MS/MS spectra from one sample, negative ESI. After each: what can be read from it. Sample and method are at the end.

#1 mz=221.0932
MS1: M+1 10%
strong (>30%): 73.041 [C2H5N2O- loss of C9H8O2] 221.093 [C11H13N2O3- precursor]
medium (5-30%): 147.045 [C9H7O2- loss of C2H6N2O] 164.071 [C9H10NO2- loss of C2H3NO]
weak (<5%): 107.890 115.069 127.944 177.103 [C10H13N2O- loss of CO2] 180.066 [C9H10NO3- loss of C2H3N]
Call: The ion is C11H13N2O3-. Class: Carboxylic acids and derivatives. (p = 1.00). RT = 265 s CE 30.

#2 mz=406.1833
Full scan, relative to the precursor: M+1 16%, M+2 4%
strong (>30%): 74.025 [C2H4NO2-] 286.141 [C12H20N3O5- loss of C4H8O4] 406.183 [C16H28N3O9- precursor]
medium (5-30%): 101.072 [C4H9N2O-] 185.129 [C9H17N2O2-] 200.141 [C9H18N3O2-] 244.130 [C10H18N3O4- loss of C6H10O5] 316.151 [C13H22N3O6- loss of C3H6O3]
weak (<5%): 61.988 69.953 69.957 100.077 [C5H10NO-] 127.051 [C5H7N2O2-] 145.062 [C5H9N2O3-] 152.071 [C8H10NO2-] 164.071 [C9H10NO2-] 256.131 [C11H18N3O4- loss of C5H10O5] 287.145
Call: C16H28N3O9-; most likely C16H29N3O9 as [M-H]-. No structure assigned. (p = 0.97). RT = 145 s CE 30.

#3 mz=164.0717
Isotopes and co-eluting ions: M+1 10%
strong (>30%): 72.009 [C2H2NO2- loss of C7H8] 147.045 [C9H7O2- loss of NH3] 164.072 [C9H10NO2- precursor]
medium (5-30%): 121.041
weak (<5%): 148.048
Call: The ion is C9H10NO2-. Class: Carboxylic acids and derivatives. (p = 1.00). RT = 153 s CE 30.

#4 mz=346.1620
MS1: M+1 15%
strong (>30%): 130.087 [C6H12NO2-] 298.141 [C13H20N3O5- loss of CH4O2] 346.162 [C14H24N3O7- precursor]
medium (5-30%): 61.988 100.040 [C4H6NO2-] 124.040 [C6H6NO2-] 128.035 [C5H6NO3-] 141.067 [C6H9N2O2-] 143.119 [C7H15N2O-] 167.046 [C7H7N2O3- loss of C7H17NO4] 185.057 [C7H9N2O4- loss of C7H15NO3] 187.108 [C8H15N2O3- loss of C6H9NO4] 254.150 [C12H20N3O3- loss of C2H4O4] 316.151 [C13H22N3O6- loss of CH2O] 328.152 [C14H22N3O6- loss of H2O]
weak (<5%): 70.030 [C3H4NO-] 153.067 [C7H9N2O2- loss of C7H15NO5] 267.098 [C12H15N2O5- loss of C2H9NO2]
Call: The ion is C14H24N3O7-. Class: Polypeptides. (p = 1.00). RT = 266 s CE 30.

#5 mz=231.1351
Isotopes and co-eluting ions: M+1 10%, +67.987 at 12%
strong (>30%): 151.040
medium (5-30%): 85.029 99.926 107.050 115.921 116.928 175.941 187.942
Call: No annotation. RT = 240 s CE 30.

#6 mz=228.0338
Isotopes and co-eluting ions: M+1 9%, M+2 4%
strong (>30%): 122.061 [C7H8NO- loss of C2H2O3S] 138.056 [C7H8NO2- loss of C2H2O2S] 150.056 [C8H8NO2- loss of CH2O2S] 156.048 [C7H10NOS- loss of C2O3] 184.043 [C8H10NO2S- loss of CO2]
medium (5-30%): 86.991 [C3H3OS- loss of C6H7NO3] 126.056 [C6H8NO2- loss of C3H2O2S] 151.064 [C8H9NO2-•] 187.875 228.033 [C9H10NO4S- precursor]
Call: C9H10NO4S-; most likely C9H11NO4S as [M-H]-. No structure assigned. (p = 0.97). RT = 202 s CE 30.
Possible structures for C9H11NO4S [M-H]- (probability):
  CC1=C(O)C(=O)C2(C)SCC(C(=O)O)N12 0.08
  CC1(C)SC2C(C=O)C(=O)N2C1C(=O)O (in silico) 0.04
  none of these 0.88

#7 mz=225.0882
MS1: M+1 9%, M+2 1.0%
strong (>30%): 181.098 [C9H13N2O2- loss of CO2] 225.088 [C10H13N2O4- precursor]
medium (5-30%): 59.014 [C2H3O2- loss of C8H10N2O2] 61.988 71.014 [C3H3O2- loss of C7H10N2O2] 104.928 112.041 [C5H6NO2- loss of C5H7NO2] 113.072 [C5H9N2O- loss of C5H4O3] 153.067 [C7H9N2O2- loss of C3H4O2] 165.067 [C8H9N2O2- loss of C2H4O2] 207.078 [C10H11N2O3- loss of H2O]
weak (<5%): 54.926 82.030 [C4H4NO- loss of C6H9NO3] 158.082 [C7H12NO3- loss of C3HNO] 167.045
Call: The ion is C10H13N2O4-. Class: Carboxylic acids and derivatives. (p = 1.00). RT = 182 s CE 30.

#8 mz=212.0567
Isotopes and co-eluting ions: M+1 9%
strong (>30%): 82.030 [C4H4NO- loss of C5H6O4] 168.066 [C8H10NO3- loss of CO2] 212.056 [C9H10NO5- precursor]
medium (5-30%): 124.077 [C7H10NO- loss of C2O4] 128.035 [C5H6NO3- loss of C4H4O2] 150.056 [C8H8NO2- loss of CH2O3]
weak (<5%): 55.010 81.926 156.084
Call: C9H10NO5-; most likely C9H11NO5 as [M-H]-. No structure assigned. Class: Carboxylic acids and derivatives. (p = 0.99). RT = 132 s CE 30.
Possible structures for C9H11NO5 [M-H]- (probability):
  2-(furan-2-ylamino)pentanedioic acid, O=C(O)CCC(Nc1ccco1)C(=O)O 0.13
  2-(but-2-ynoylamino)pentanedioic acid, CC#CC(=O)NC(CCC(=O)O)C(=O)O 0.07
  none of these 0.80

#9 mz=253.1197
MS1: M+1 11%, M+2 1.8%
strong (>30%): 124.040 [C6H6NO2- loss of C6H11NO2]
medium (5-30%): 94.030 [C5H4NO- loss of C7H13NO3] 210.077 [C10H12NO4- loss of C2H5N] 253.119 [C12H17N2O4- precursor]
weak (<5%): 82.030
Call: C12H17N2O4-; most likely C12H18N2O4 as [M-H]-. No structure assigned. (p = 0.95). RT = 265 s CE 30.
Possible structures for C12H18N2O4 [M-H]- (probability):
  pyrraline, NC(CCCCn1c(C=O)ccc1CO)C(=O)O 0.08
  O=Cc1ccc(CO)n1CCCC(=O)NCCO (in silico) 0.03
  none of these 0.89

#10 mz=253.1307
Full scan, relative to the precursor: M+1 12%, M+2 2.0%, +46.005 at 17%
strong (>30%): 124.040 [C6H6NO2- loss of C5H11N3O] 210.125 [C10H16N3O2- loss of HNCO]
medium (5-30%): 128.035 [C5H6NO3- loss of C6H11N3] 180.067 [C9H10NO3- loss of C2H7N3] 210.079
weak (<5%): 59.014 84.045 94.030 [C5H4NO- loss of C6H13N3O2] 192.067 211.128 253.130 [C11H17N4O3- precursor]
Call: C11H17N4O3-; most likely C11H18N4O3 as [M-H]-. No structure assigned. (p = 0.81). RT = 164 s CE 30.

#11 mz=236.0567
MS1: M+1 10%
strong (>30%): 192.067 [C10H10NO3- loss of CO2] 236.057 [C11H10NO5- precursor]
medium (5-30%): 88.040 [C3H6NO2- loss of C8H4O3] 103.920
weak (<5%): 68.996 87.925 102.949 122.025 [C6H4NO2- loss of C5H6O3] 146.939 192.104
Call: C11H10NO5-; most likely C11H11NO5 as [M-H]-. No structure assigned. (p = 0.96). RT = 232 s CE 30.
Possible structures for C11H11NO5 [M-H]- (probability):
  O=C(CN1C(=O)CCC1C(=O)O)c1ccco1 0.33
  5-[(2,6-dioxopiperidin-1-yl)methyl]furan-2-carboxylic acid, O=C(O)c1ccc(CN2C(=O)CCCC2=O)o1 0.03
  none of these 0.64

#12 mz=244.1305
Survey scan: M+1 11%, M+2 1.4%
strong (>30%): 113.035 [C4H5N2O2- loss of C6H13NO2] 130.087 [C6H12NO2- loss of C4H6N2O2] 244.130 [C10H18N3O4- precursor]
medium (5-30%): 58.030 [C2H4NO- loss of C8H14N2O3] 61.988 68.924 68.928 74.025 [C2H4NO2- loss of C8H14N2O2] 98.024 [C4H4NO2- loss of C6H14N2O2] 140.072 [C7H10NO2- loss of C3H8N2O2] 141.103 [C7H13N2O- loss of C3H5NO3] 143.119 [C7H15N2O- loss of C3H3NO3] 183.115 [C9H15N2O2- loss of CH3NO2] 200.141 [C9H18N3O2- loss of CO2] 227.105
Call: The ion is C10H18N3O4-. Class: Carboxylic acids and derivatives. (p = 1.00). RT = 176 s CE 30.

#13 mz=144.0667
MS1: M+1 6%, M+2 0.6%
strong (>30%): 88.040 [C3H6NO2- loss of C3H4O] 102.056 [C4H8NO2- loss of C2H2O]
medium (5-30%): 144.067 [C6H10NO3- precursor]
Call: C6H10NO3-; most likely C6H11NO3 as [M-H]-. No structure assigned. (p = 0.94). RT = 151 s CE 30.

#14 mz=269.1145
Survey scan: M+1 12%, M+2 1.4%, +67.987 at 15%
strong (>30%): 59.014 [C2H3O2-] 179.082 [C9H11N2O2- loss of C3H6O3]
medium (5-30%): 58.030 [C2H4NO-] 89.024 [C3H5O3- loss of C9H12N2O2] 107.061 [C6H7N2- loss of C6H10O5] 111.009 [C5H3O3- loss of C7H14N2O2] 122.061 [C7H8NO- loss of C5H9NO4] 125.024 [C6H5O3- loss of C6H12N2O2] 167.034 [C8H7O4- loss of C4H10N2O] 221.093 [C11H13N2O3- loss of CH4O2] 251.104 [C12H15N2O4- loss of H2O] 269.113 [C12H17N2O5- precursor]
weak (<5%): 149.072 [C8H9N2O- loss of C4H8O4] 180.086
Call: C12H17N2O5-; most likely C12H18N2O5 as [M-H]-. No structure assigned. (p = 0.97). RT = 248 s CE 30.
Possible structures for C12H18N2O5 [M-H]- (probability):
  OCC(O)C=Cc1cnc(CC(O)C(O)CO)cn1 0.15
  Nc1ccc(NCC(=O)C(O)C(O)C(O)CO)cc1 (in silico) 0.12
  2-(4-aminoanilino)-6-(hydroxymethyl)oxane-3,4,5-triol, Nc1ccc(NC2OC(CO)C(O)C(O)C2O)cc1 0.06
  3,4,5,6-tetrahydroxy-1-(2-phenylhydrazinyl)hexan-2-one, O=C(CNNc1ccccc1)C(O)C(O)C(O)CO 0.03
  none of these 0.64

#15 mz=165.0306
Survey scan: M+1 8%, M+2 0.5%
strong (>30%): 121.041 [C6H5N2O- loss of CO2]
medium (5-30%): 165.030 [C7H5N2O3- precursor]
Call: C7H5N2O3-; most likely C7H6N2O3 as [M-H]-. No structure assigned. (p = 0.95). RT = 238 s CE 30.

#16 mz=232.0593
strong (>30%): 164.072 [C9H10NO2- loss of CHNaO2]
medium (5-30%): 69.031 [C2H6NaO- loss of C8H5NO3] 99.926 115.921 147.045 [C9H7O2- loss of CH4NNaO2] 152.043 175.942 187.942
weak (<5%): 72.009 124.040 [C6H6NO2- loss of C4H5NaO2] 165.075 186.935 232.060 [C10H11NNaO4- precursor]
Call: Phenylalanine, NC(Cc1ccccc1)C(=O)O; C9H11NO2, [M-H+HCOONa]-. No standard was run. Class: Carboxylic acids and derivatives. This ion alone may not settle the call. (p = 0.90). RT = 155 s CE 30.

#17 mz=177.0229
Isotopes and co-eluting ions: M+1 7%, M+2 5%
strong (>30%): 81.035 [C5H5O- loss of CH4O3S] 99.045 [C5H7O2- loss of CH2O2S] 177.022 [C6H9O4S- precursor]
medium (5-30%): 72.993 [C2HO3- loss of C4H8OS] 103.022 [C4H7OS- loss of C2H2O3] 121.838
Call: The ion is C6H9O4S-. (p = 0.97). RT = 140 s CE 30.

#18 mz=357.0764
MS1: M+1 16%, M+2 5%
strong (>30%): 357.076 [C14H17N2O7S- precursor]
medium (5-30%): 79.957 107.050 [C7H7O-] 114.056 [C5H8NO2-] 185.999 [C7H6O4S-•] 214.018 [C8H8NO4S- loss of C6H9NO3] 233.129 [C13H17N2O2- loss of CO5S] 277.119 [C14H17N2O4- loss of SO3]
weak (<5%): 106.042 [C7H6O-•] 106.871 108.060 128.035 [C5H6NO3-] 134.061 [C8H8NO-] 171.078 [C7H11N2O3- loss of C7H6O4S] 260.023 [C9H10NO6S- loss of C5H7NO] 278.122 313.084 345.032
Call: C14H17N2O7S-; most likely C14H18N2O7S as [M-H]-. No structure assigned. Class: Carboxylic acids and derivatives. (p = 1.00). RT = 237 s CE 30.
Possible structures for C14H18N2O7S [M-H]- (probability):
  NC(Cc1ccc(OS(=O)(=O)O)cc1)C(=O)N1CCCC1C(=O)O (in silico) 0.19
  none of these 0.81

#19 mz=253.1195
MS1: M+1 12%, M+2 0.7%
strong (>30%): 94.030 [C5H4NO- loss of C7H13NO3] 124.040 [C6H6NO2- loss of C6H11NO2] 253.119 [C12H17N2O4- precursor]
medium (5-30%): 128.072 [C6H10NO2- loss of C6H7NO2] 223.109 [C11H15N2O3- loss of CH2O]
Call: C12H17N2O4-; most likely C12H18N2O4 as [M-H]-. No structure assigned. (p = 1.00). RT = 245 s CE 30.
Possible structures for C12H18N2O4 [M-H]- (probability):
  pyrraline, NC(CCCCn1c(C=O)ccc1CO)C(=O)O 0.23
  Pyridosine, Cc1cc(=O)c(O)cn1CCCCC(N)C(=O)O 0.06
  NC(CCCC[n+]1cc([O-])cc(CO)c1)C(=O)O 0.03
  CCCCC(Nn1c(C=O)ccc1CO)C(=O)O 0.03
  none of these 0.65

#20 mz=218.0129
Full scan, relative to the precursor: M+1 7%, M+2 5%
strong (>30%): 88.040 [C3H6NO2- loss of C4H2O3S] 96.045 [C5H6NO- loss of C2H2O4S] 140.035 [C6H6NO3- loss of CH2O2S] 146.082
medium (5-30%): 58.996 [C2H3S- loss of C5H5NO5] 69.034 [C4H5O- loss of C3H3NO4S] 70.030 [C3H4NO- loss of C4H4O4S] 71.014 [C3H3O2- loss of C4H5NO3S] 71.050 [C4H7O- loss of C3HNO4S] 120.012 [C3H6NO2S- loss of C4H2O3] 174.022 [C6H8NO3S- loss of CO2] 188.112 218.013 [C7H8NO5S- precursor]
weak (<5%): 86.025 [C3H4NO2- loss of C4H4O3S] 97.048 113.914 130.981 [C4H3O3S- loss of C3H5NO2] 132.046
Call: C7H8NO5S-; most likely C7H9NO5S as [M-H]-. No structure assigned. Class: Carboxylic acids and derivatives. (p = 0.99). RT = 163 s CE 30.

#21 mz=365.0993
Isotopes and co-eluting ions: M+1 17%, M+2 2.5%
strong (>30%): 191.082 [C10H11N2O2- loss of C6H6O6] 365.099 [C16H17N2O8- precursor]
medium (5-30%): 61.988 66.035 [C4H4N-] 128.035 [C5H6NO3-] 173.072 [C10H9N2O- loss of C6H8O7] 203.083 [C11H11N2O2- loss of C5H6O6] 217.062 [C11H9N2O3- loss of C5H8O5] 235.073 [C11H11N2O4- loss of C5H6O4] 259.109 [C14H15N2O3- loss of C2H2O5] 303.099 [C15H15N2O5- loss of CH2O3] 321.109 [C15H17N2O6- loss of CO2] 347.088 [C16H15N2O7- loss of H2O]
weak (<5%): 101.025 [C4H5O3-] 108.046 [C6H6NO-] 192.086 205.061 [C10H9N2O3- loss of C6H8O5] 331.870
Call: C16H17N2O8-; most likely C16H18N2O8 as [M-H]-. No structure assigned. (p = 0.96). RT = 250 s CE 30.

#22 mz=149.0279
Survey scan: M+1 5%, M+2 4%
strong (>30%): 101.024 [C4H5O3- loss of CH4S] 149.028 [C5H9O3S- precursor]
medium (5-30%): 57.035 [C3H5O- loss of C2H4O2S]
weak (<5%): 121.834 142.043
Call: C5H9O3S-; most likely C5H10O3S as [M-H]-. No structure assigned. (p = 0.98). RT = 253 s CE 30.
Possible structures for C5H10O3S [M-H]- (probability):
  2-hydroxy-4-(methylthio)butanoate, CSCCC(O)C(=O)O 0.48
  4-hydroxy-3-methylsulfanylbutanoic acid, CSC(CO)CC(=O)O 0.03
  none of these 0.49

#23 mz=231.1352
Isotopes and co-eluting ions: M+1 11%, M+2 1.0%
strong (>30%): 130.087 [C6H12NO2- loss of C4H7NO2] 187.109 [C8H15N2O3- loss of C2H4O]
medium (5-30%): 69.040 73.012 73.041 [C2H5N2O- loss of C8H14O3] 143.119 [C7H15N2O- loss of C3H4O3] 231.135 [C10H19N2O4- precursor]
weak (<5%): 99.925 115.920 151.040 187.942
Call: C10H19N2O4-; most likely C10H20N2O4 as [M-H]-. No structure assigned. Class: Carboxylic acids and derivatives. (p = 0.98). RT = 222 s CE 30.
Possible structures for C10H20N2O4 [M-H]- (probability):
  Threonylleucine, CC(C)CC(NC(=O)C(N)C(C)O)C(=O)O 0.30
  Thr-Ile, CCC(C)C(NC(=O)C(N)C(C)O)C(=O)O 0.20
  none of these 0.50

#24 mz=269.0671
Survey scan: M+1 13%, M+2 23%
strong (>30%): 89.024 [C3H5O3- loss of C9H8O4] 111.009 [C5H3O3- loss of C7H10O4] 125.024 [C6H5O3- loss of C6H8O4] 167.035 [C8H7O4- loss of C4H6O3] 179.035 [C9H7O4- loss of C3H6O3] 269.066 [C12H13O7- precursor]
medium (5-30%): 59.014 [C2H3O2-] 71.050 [C4H7O- loss of C8H6O6] 87.009 [C3H3O3- loss of C9H10O4] 111.045 [C6H7O2- loss of C6H6O5] 123.009 124.016 [C6H4O3-•] 137.025 [C7H5O3- loss of C5H8O4] 139.040 [C7H7O3- loss of C5H6O4] 151.040 [C8H7O3- loss of C4H6O4] 163.040 [C9H7O3- loss of C3H6O4] 165.019 [C8H5O4- loss of C4H8O3] 251.057 [C12H11O6- loss of H2O]
Call: C12H13O7-; most likely C12H14O7 as [M-H]-. No structure assigned. (p = 0.89). RT = 260 s CE 30.

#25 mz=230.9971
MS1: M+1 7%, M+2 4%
strong (>30%): 151.040 [C8H7O3- loss of SO3] 230.997 [C8H7O6S- precursor]
medium (5-30%): 107.050 [C7H7O- loss of CO5S] 187.007 [C7H7O4S- loss of CO2]
weak (<5%): 152.043
Call: C8H7O6S-; most likely C8H8O6S as [M-H]-. No structure assigned. (p = 0.99). RT = 250 s CE 30.
Possible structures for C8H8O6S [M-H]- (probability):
  2-[4-(sulfooxy)phenyl]acetic acid, O=C(O)Cc1ccc(OS(=O)(=O)O)cc1 0.30
  3-Hydroxyphenylaceitic acid sulfate, O=C(O)Cc1cccc(OS(=O)(=O)O)c1 0.04
  none of these 0.66

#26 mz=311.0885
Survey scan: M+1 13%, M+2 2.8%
strong (>30%): 128.035 [C5H6NO3- loss of C8H9NO4] 293.078 [C13H13N2O6- loss of H2O] 311.088 [C13H15N2O7- precursor]
medium (5-30%): 84.045 [C4H6NO-] 96.045 [C5H6NO-] 164.035 [C8H6NO3- loss of C5H9NO4] 208.085 [C10H12N2O3-•] 223.108 [C11H15N2O3- loss of C2O4] 249.087 [C12H13N2O4- loss of CH2O3]
weak (<5%): 72.962 122.060 [C7H8NO- loss of C6H7NO6] 126.056 138.056 [C7H8NO2- loss of C6H7NO5] 264.155 294.079
Call: C13H15N2O7-; most likely C13H16N2O7 as [M-H]-. No structure assigned. Class: Carboxylic acids and derivatives. (p = 0.99). RT = 193 s CE 30.

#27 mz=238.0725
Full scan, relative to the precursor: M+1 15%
strong (>30%): 164.072 [C9H10NO2- loss of C2H2O3] 238.072 [C11H12NO5- precursor]
medium (5-30%): 68.980 84.045 [C4H6NO- loss of C7H6O4] 122.061 [C7H8NO- loss of C4H4O4] 194.083 [C10H12NO3- loss of CO2]
weak (<5%): 68.977 109.029 [C6H5O2- loss of C5H7NO3] 126.056 [C6H8NO2- loss of C5H4O3] 151.034 176.072 [C10H10NO2- loss of CH2O3] 221.885
Call: Best ion formula, uncertain: C11H12NO5-. (p = 0.75). RT = 259 s CE 30.

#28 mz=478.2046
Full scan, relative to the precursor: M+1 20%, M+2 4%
strong (>30%): 168.030 [C7H6NO4-] 183.114 [C9H15N2O2-] 478.204 [C19H32N3O11- precursor]
medium (5-30%): 67.953 96.009 [C4H2NO2-] 109.017 124.040 [C6H6NO2-] 129.103 [C6H13N2O-] 169.033 255.135 [C12H19N2O4-] 298.142 370.163 [C16H24N3O7- loss of C3H8O4] 388.175 460.194 [C19H30N3O10- loss of H2O]
weak (<5%): 71.014 88.040 269.115 443.082
Call: C19H32N3O11-; most likely C19H33N3O11 as [M-H]-. No structure assigned. Class: Carboxylic acids and derivatives. (p = 0.98). RT = 227 s CE 30.

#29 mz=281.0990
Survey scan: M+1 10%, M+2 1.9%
strong (>30%): 61.988
medium (5-30%): 151.051 [C7H7N2O2- loss of C2H10O6]
weak (<5%): 218.104
Call: The ion is C9H17N2O8-. (p = 0.96). RT = 203 s CE 30.

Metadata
Instrument: Thermo Scientific Q Exactive Plus
